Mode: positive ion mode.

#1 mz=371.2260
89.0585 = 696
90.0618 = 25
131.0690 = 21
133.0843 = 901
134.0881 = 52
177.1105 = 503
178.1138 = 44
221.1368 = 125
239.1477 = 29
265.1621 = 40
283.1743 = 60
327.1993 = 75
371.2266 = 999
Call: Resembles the [M+H]+ spectrum of Nonaethylene glycol (OCCOCCOCCOCCOCCOCCOCCOCCOCCO, m/z 415.2538); the precursor differs by -C2H4O. So [M+H]+ of C16H34O9. Retention 2.7 min.
Assigned peaks: 371.2266: precursor | 327.1993: C14H31O8+ | 265.1621: C12H25O6+ | 239.1477: C10H23O6+ | 221.1368: C10H21O5+ | 131.0690: C6H11O3+ | 89.0585: C4H9O2+

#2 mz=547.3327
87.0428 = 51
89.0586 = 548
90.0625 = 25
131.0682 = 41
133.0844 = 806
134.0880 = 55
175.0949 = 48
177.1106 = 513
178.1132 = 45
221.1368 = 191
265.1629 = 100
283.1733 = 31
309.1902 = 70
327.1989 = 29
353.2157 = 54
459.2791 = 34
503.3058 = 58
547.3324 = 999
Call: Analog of decaethylene glycol (OCCOCCOCCOCCOCCOCCOCCOCCOCCOCCO); mass difference +88.0524, +C4H8O2. Likely C24H50O13, observed as [M+H]+. Retention 3.1 min.
Assigned peaks: 547.3324: precursor | 327.1989: C14H31O8+ | 283.1733: C12H27O7+ | 265.1629: C12H25O6+ | 221.1368: C10H21O5+ | 175.0949: C8H15O4+ | 131.0682: C6H11O3+ | 89.0586: C4H9O2+ | 87.0428: C4H7O2+

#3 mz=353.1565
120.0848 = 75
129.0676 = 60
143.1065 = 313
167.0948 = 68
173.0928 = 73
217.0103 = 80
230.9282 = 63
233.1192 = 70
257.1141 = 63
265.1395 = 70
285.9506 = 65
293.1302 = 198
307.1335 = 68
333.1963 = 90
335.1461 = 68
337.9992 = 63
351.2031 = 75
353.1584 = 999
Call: Unassigned. Retention 4.3 min.

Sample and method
Species: Homo sapiens
Acquired on: maXis
Study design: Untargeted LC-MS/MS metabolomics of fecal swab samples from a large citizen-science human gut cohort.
Clinical group: unhealthy (not otherwise specified)
Material: feces
Extract: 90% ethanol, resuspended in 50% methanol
Dataset: AmericanGut3K dataset
